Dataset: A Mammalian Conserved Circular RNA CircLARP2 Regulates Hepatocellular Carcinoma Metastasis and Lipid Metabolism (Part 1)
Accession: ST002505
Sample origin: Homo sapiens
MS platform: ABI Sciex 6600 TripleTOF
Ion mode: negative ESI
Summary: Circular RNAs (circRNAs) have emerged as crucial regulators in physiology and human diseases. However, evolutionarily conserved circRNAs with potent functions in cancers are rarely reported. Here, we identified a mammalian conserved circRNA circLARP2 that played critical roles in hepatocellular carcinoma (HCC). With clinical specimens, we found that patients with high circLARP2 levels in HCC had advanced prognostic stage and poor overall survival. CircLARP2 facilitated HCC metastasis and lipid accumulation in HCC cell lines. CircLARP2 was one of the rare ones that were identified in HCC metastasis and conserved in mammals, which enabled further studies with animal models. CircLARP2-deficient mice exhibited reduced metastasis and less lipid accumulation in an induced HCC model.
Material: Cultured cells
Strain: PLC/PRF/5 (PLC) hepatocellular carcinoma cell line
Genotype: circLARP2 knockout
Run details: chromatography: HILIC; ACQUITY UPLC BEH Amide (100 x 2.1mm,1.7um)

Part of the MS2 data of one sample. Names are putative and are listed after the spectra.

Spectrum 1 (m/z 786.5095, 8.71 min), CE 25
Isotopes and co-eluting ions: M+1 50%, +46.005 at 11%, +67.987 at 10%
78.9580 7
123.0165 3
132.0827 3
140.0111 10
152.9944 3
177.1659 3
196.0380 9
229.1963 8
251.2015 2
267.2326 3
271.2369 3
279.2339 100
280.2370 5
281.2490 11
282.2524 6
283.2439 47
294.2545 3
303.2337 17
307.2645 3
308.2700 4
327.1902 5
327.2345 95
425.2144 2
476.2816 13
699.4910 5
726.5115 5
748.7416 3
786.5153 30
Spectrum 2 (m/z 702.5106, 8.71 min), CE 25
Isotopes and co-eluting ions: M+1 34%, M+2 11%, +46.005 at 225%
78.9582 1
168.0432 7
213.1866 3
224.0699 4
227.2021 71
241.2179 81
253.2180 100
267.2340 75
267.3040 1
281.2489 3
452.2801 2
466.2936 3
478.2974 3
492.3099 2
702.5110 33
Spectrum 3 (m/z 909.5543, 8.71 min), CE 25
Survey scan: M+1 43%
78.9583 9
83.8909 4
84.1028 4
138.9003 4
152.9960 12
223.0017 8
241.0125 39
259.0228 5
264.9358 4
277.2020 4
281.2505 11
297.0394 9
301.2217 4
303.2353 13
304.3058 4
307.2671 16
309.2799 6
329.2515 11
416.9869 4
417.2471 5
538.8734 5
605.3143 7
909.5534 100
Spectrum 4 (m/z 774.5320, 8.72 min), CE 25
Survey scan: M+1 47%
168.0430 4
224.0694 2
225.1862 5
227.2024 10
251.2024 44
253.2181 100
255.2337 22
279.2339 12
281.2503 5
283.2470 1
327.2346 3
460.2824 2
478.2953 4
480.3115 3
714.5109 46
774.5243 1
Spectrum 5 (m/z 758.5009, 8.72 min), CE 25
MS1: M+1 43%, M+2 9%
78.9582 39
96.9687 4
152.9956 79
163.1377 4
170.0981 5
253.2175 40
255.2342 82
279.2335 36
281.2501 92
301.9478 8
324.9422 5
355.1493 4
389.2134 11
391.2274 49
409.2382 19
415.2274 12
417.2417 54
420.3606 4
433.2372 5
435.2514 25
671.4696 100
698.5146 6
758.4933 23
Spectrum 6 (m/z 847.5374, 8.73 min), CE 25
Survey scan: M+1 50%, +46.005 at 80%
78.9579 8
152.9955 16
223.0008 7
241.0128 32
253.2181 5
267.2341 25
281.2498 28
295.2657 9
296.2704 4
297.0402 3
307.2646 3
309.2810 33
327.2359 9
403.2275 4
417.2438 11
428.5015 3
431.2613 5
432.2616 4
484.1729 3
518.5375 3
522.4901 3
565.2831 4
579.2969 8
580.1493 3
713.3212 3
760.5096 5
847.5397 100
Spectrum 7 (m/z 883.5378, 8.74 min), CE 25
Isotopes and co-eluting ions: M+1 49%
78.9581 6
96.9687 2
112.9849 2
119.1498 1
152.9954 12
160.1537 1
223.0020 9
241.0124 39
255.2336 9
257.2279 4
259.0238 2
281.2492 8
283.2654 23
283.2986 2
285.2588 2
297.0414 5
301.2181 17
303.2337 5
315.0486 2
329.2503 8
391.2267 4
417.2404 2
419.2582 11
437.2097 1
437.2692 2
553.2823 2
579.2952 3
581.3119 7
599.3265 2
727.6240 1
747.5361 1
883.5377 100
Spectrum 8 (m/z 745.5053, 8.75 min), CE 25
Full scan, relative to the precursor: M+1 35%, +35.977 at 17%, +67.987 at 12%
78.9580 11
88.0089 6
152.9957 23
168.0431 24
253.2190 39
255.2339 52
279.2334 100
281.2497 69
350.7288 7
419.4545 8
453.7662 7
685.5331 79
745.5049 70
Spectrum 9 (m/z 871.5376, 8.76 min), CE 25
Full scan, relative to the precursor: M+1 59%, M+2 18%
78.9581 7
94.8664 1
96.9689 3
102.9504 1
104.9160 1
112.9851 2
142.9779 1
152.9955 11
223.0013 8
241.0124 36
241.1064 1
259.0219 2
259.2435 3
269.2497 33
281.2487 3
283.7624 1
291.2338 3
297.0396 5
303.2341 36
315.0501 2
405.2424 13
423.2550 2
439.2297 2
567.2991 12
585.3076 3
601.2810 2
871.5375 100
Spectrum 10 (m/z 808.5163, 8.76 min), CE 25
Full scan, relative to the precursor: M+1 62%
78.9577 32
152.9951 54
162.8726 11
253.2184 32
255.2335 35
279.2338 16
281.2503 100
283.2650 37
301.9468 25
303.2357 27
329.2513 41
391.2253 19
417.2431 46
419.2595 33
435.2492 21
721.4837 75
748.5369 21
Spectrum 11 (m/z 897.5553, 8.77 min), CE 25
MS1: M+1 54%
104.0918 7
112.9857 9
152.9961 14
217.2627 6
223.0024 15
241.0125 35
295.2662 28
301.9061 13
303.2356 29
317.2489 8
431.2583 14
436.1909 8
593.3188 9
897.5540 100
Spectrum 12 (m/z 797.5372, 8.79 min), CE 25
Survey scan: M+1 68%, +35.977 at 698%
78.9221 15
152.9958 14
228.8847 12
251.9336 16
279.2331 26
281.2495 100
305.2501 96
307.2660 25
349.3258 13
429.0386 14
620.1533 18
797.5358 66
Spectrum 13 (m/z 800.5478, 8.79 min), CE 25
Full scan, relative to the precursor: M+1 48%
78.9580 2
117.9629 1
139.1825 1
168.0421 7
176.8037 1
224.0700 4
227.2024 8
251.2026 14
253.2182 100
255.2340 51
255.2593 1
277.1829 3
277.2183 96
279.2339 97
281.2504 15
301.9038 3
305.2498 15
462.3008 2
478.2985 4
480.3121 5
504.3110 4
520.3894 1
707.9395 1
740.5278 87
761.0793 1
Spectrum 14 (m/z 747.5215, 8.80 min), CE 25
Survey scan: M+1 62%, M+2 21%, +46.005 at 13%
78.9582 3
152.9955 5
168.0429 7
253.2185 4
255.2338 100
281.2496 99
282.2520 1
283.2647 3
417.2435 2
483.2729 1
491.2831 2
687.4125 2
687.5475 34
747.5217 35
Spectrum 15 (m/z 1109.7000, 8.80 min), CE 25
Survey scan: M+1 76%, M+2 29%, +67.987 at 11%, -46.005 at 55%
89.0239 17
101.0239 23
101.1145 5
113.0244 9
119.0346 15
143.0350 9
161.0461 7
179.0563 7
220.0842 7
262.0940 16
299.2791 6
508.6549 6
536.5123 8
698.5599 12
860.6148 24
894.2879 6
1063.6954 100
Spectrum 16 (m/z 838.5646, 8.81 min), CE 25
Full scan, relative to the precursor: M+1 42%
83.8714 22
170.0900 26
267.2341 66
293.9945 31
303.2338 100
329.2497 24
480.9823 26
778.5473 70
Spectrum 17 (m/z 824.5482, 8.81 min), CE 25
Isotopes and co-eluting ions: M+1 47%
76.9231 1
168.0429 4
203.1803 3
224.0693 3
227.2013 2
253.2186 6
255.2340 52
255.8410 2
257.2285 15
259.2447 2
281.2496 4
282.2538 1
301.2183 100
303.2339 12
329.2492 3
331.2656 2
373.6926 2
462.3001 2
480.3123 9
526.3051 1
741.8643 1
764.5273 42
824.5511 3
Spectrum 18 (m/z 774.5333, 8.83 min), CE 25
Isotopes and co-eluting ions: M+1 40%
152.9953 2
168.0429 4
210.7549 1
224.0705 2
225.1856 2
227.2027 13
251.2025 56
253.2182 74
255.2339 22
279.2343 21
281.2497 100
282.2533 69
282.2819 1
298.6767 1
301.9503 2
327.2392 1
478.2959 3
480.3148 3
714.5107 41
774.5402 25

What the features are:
1 (786.5095): Head-group and chain ions give phosphatidylethanolamine: PE 18:2_22:6, C45H74NO8P, [M-H]-.
Annotated peaks: 196.0380 C5H11NO5P-; 229.1963 C17H25-; 279.2339 C18H31O2-; 281.2490 C18H33O2-; 283.2439 C21H31-; 303.2337 C20H31O2-; 327.2345 C22H31O2-; 476.2816 C30H38NO4-; 786.5153 precursor
2 (702.5106): The ion is C38H73NO8P-. Class: Glycerophospholipids. Estimated probability 1.00.
Annotated peaks: 168.0432 C4H11NO4P-; 227.2021 C14H27O2-; 241.2179 C15H29O2-; 253.2180 C16H29O2-; 267.2340 C17H31O2-; 702.5110 precursor
3 (909.5543): Lipid: PI 18:1_22:5 (C49H83O13P, [M-H]-).
Annotated peaks: 152.9960 C3H6O5P-; 223.0017 C6H8O7P-; 241.0125 C6H10O8P-; 259.0228 C6H12O9P-; 277.2020 C14H29O5-; 297.0394 C9H14O9P-; 309.2799 C20H37O2-; 416.9869 C14H10O13P-; 909.5534 precursor
4 (774.5320): Head-group and chain ions give phosphatidylcholine: PC 16:1_16:1, C40H76NO8P, [M+HCOO]-.
Annotated peaks: 168.0430 C4H11NO4P-; 225.1862 C14H25O2-; 227.2024 C14H27O2-; 251.2024 C16H27O2-; 253.2181 C16H29O2-; 255.2337 C16H31O2-; 279.2339 C18H31O2-; 281.2503 C18H33O2-; 714.5109 C39H73NO8P- (C2H4O2 lost); 774.5243 precursor
5 (758.5009): phosphatidylserine; PS 34:2; C40H74NO10P; [M-H]-.
Annotated peaks: 152.9956 C3H6O5P-; 170.0981 C12H12N-; 253.2175 C16H29O2-; 255.2342 C16H31O2-; 279.2335 C18H31O2-; 281.2501 C18H33O2-; 389.2134 C26H29O3-; 391.2274 C19H36O6P-; 409.2382 C19H38O7P-; 415.2274 C21H36O6P-; 417.2417 C21H38O6P-; 433.2372 C21H38O7P-; 671.4696 C37H68O8P- (C3H5NO2 lost); 758.4933 precursor
6 (847.5374): [M-H]- of PI 17:1_18:1, C44H81O13P (rule-based lipid annotation).
Annotated peaks: 152.9955 C3H6O5P-; 241.0128 C6H10O8P-; 253.2181 C16H29O2-; 267.2341 C17H31O2-; 281.2498 C18H33O2-; 295.2657 C19H35O2-; 307.2646 C20H35O2-; 309.2810 C20H37O2-; 403.2275 C20H36O6P-; 417.2438 C28H33O3-; 431.2613 C29H35O3-; 579.2969 C27H48O11P-; 847.5397 precursor
7 (883.5378): Lipid: PI 38:5 (C47H81O13P, [M-H]-).
Annotated peaks: 152.9954 C3H6O5P-; 223.0020 C6H8O7P-; 241.0124 C6H10O8P-; 255.2336 C16H31O2-; 257.2279 C19H29-; 259.0238 C6H12O9P-; 281.2492 C18H33O2-; 283.2654 C18H35O2-; 285.2588 C21H33-; 297.0414 C16H9O6-; 301.2181 C20H29O2-; 303.2337 C20H31O2-; 329.2503 C22H33O2-; 391.2267 C19H36O6P-; 419.2582 C21H40O6P-; 579.2952 C27H48O11P-; 581.3119 C27H50O11P-; 883.5377 precursor
8 (745.5053): Fragments are those of a phosphatidylglycerol (or its isomer BMP). Mass fits PG 34:2, C40H75O10P, as [M-H]-.
Annotated peaks: 152.9957 C3H6O5P-; 168.0431 C8H8O4-•; 253.2190 C16H29O2-; 255.2339 C16H31O2-; 279.2334 C18H31O2-; 281.2497 C18H33O2-; 745.5049 precursor
9 (871.5376): Fragments are those of a phosphatidylinositol. Mass fits PI 17:0_20:4, C46H81O13P, as [M-H]-.
Annotated peaks: 152.9955 C3H6O5P-; 223.0013 C6H8O7P-; 241.0124 C6H10O8P-; 259.2435 C19H31-; 269.2497 C17H33O2-; 281.2487 C18H33O2-; 291.2338 C19H31O2-; 297.0396 C9H14O9P-; 303.2341 C20H31O2-; 315.0501 C9H16O10P-; 405.2424 C20H38O6P-; 423.2550 C27H35O4-; 439.2297 C30H31O3-; 585.3076 C26H50O12P-; 601.2810 C29H46O11P-; 871.5375 precursor
10 (808.5163): [M-H]- of PS 38:5, C44H76NO10P (rule-based lipid annotation).
Annotated peaks: 253.2184 C16H29O2-; 255.2335 C16H31O2-; 279.2338 C18H31O2-; 281.2503 C18H33O2-; 283.2650 C18H35O2-; 417.2431 C21H38O6P-; 419.2595 C28H35O3-; 721.4837 C41H70O8P- (C3H5NO2 lost)
11 (897.5553): Lipid: PI 19:1_20:4 (C48H83O13P, [M-H]-).
Annotated peaks: 152.9961 C3H6O5P-; 223.0024 C6H8O7P-; 241.0125 C6H10O8P-; 317.2489 C21H33O2-; 431.2583 C22H40O6P-; 436.1909 C26H28O6-•; 897.5540 precursor
12 (797.5372): PG 18:1_20:3, C44H79O10P, [M-H]-; phosphatidylglycerol (or its isomer BMP) by its class-specific fragments.
Annotated peaks: 152.9958 C3H6O5P-; 279.2331 C18H31O2-; 281.2495 C18H33O2-; 305.2501 C20H33O2-; 307.2660 C20H35O2-; 797.5358 precursor
13 (800.5478): Fragments are those of a phosphatidylcholine. Mass fits PC 34:3, C42H78NO8P, as [M+HCOO]-.
Annotated peaks: 227.2024 C14H27O2-; 251.2026 C16H27O2-; 253.2182 C16H29O2-; 255.2340 C16H31O2-; 277.2183 C18H29O2-; 279.2339 C18H31O2-; 281.2504 C18H33O2-; 305.2498 C20H33O2-; 480.3121 C23H47NO7P-; 740.5278 C41H75NO8P- (C2H4O2 lost)
14 (747.5215): Head-group and chain ions give phosphatidylglycerol (or its isomer BMP): PG 16:0_18:1, C40H77O10P, [M-H]-. Double-bond positions are not determined.
Annotated peaks: 152.9955 C3H6O5P-; 255.2338 C16H31O2-; 281.2496 C18H33O2-; 747.5217 precursor
15 (1109.7000): The ion is C55H101N2O20-.
Annotated peaks: 89.0239 C3H5O3-; 101.0239 C4H5O3-; 113.0244 C5H5O3-; 119.0346 C4H7O4-; 143.0350 C6H7O4-; 161.0461 C6H9O5-; 179.0563 C6H11O6-; 220.0842 C8H14NO6-; 262.0940 C10H16NO7-; 698.5599 C40H76NO8-; 860.6148 C46H86NO13-; 1063.6954 C54H99N2O18- (CH2O2 lost)
16 (838.5646): Ion formula probably C46H81NO10P-.
Annotated peaks: 267.2341 C17H31O2-; 293.9945 C12H7O7P-•; 303.2338 C20H31O2-; 329.2497 C22H33O2-
17 (824.5482): Lipid: PC 16:0_20:5 (C44H78NO8P, [M+HCOO]-).
Annotated peaks: 168.0429 C4H11NO4P-; 253.2186 C16H29O2-; 255.2340 C16H31O2-; 257.2285 C19H29-; 301.2183 C20H29O2-; 303.2339 C20H31O2-; 480.3123 C23H47NO7P-; 764.5273 C43H75NO8P- (C2H4O2 lost); 824.5511 precursor
18 (774.5333): phosphatidylcholine; PC 16:1_16:1; C40H76NO8P; [M+HCOO]-.
Annotated peaks: 227.2027 C14H27O2-; 251.2025 C16H27O2-; 253.2182 C16H29O2-; 255.2339 C16H31O2-; 279.2343 C18H31O2-; 281.2497 C18H33O2-; 714.5107 C39H73NO8P- (C2H4O2 lost); 774.5402 precursor
